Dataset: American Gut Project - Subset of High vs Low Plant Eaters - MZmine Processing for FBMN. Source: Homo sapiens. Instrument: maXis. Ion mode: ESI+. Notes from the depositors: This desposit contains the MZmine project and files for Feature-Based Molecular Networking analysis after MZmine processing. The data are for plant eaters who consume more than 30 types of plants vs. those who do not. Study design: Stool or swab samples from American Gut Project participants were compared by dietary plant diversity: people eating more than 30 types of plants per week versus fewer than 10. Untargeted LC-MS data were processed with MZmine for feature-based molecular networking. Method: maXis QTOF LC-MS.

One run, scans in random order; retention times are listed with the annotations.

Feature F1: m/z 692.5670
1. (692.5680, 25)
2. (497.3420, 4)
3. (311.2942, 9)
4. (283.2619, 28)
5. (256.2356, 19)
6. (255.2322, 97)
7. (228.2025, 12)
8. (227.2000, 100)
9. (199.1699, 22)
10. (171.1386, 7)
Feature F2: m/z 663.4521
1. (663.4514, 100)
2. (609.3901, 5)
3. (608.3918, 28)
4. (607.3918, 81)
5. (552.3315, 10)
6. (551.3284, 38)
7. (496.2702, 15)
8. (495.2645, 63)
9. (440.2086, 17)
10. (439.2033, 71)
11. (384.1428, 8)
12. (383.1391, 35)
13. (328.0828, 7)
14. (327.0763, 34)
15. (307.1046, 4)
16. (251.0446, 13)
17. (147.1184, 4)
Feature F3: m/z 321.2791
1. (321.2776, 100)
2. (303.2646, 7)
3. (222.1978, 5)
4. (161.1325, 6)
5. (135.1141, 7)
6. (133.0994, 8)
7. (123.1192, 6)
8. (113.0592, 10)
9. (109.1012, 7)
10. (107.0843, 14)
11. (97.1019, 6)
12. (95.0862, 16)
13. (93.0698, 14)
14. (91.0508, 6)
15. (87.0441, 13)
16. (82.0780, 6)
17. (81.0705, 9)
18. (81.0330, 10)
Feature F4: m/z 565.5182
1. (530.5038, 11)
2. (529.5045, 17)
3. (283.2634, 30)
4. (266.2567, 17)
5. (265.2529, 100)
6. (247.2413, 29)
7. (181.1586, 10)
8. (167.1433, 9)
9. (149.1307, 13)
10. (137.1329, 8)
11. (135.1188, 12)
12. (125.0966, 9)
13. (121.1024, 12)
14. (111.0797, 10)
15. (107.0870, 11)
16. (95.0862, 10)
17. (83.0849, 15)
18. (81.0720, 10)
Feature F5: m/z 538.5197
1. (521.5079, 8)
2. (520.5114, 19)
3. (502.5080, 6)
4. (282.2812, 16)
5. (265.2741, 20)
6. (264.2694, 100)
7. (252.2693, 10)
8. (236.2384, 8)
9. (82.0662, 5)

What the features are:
F1 (692.5670): Likely formula C38H74O9 ([M+NH4]+, ion C38H78NO9+). RT 8.69 min.
Ranked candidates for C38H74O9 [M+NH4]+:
CCCCCCCCCCCCCC(=O)OCCOCCOCCOCCOCCOCCOC(=O)CCCCCCCCCCC (in silico) 22%
other 78%
Assigned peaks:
171.1386 C10H19O2+
199.1699 C12H23O2+
227.2000 C14H27O2+
255.2322 C16H31O2+
311.2942 C20H39O2+
692.5680 C38H78NO9+ precursor
F2 (663.4521): [M+H]+ of Tris(2,4-di-tert-butylphenyl)phosphate (C42H63O4P); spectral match. CC(C)(C)c1ccc(OP(=O)(Oc2ccc(C(C)(C)C)cc2C(C)(C)C)Oc2ccc(C(C)(C)C)cc2C(C)(C)C)c(C(C)(C)C)c1. RT 9.49 min.
Assigned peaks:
439.2033 C26H32O4P+
551.3284 C34H48O4P+ (C8H16 lost)
607.3918 C38H56O4P+ (C4H8 lost)
663.4514 C42H64O4P+ precursor
F3 (321.2791): Composition C21H37O2+; not identified further. (p = 0.99). RT 11.89 min.
Assigned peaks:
81.0330 C5H5O+
81.0705 C6H9+
87.0441 C4H7O2+
93.0698 C7H9+
95.0862 C7H11+
97.1019 C7H13+
109.1012 C8H13+
113.0592 C6H9O2+
161.1325 C12H17+ (C9H20O2 lost)
321.2776 C21H37O2+ precursor
F4 (565.5182): Composition C36H69O4+; not identified further. Likely class: Fatty Acyls. (p = 1.00). RT 12.13 min.
Assigned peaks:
83.0849 C6H11+
95.0862 C7H11+
111.0797 C7H11O+
125.0966 C8H13O+
137.1329 C10H17+
167.1433 C11H19O+
181.1586 C12H21O+
247.2413 C18H31+
265.2529 C18H33O+
283.2634 C18H35O2+
F5 (538.5197): Fragments are those of a ceramide. Mass fits Cer 18:1;O2/16:0, C34H67NO3, as [M+H]+. RT 9.13 min.
Assigned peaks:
82.0662 C5H8N+
236.2384 C16H30N+
252.2693 C17H34N+
264.2694 C18H34N+
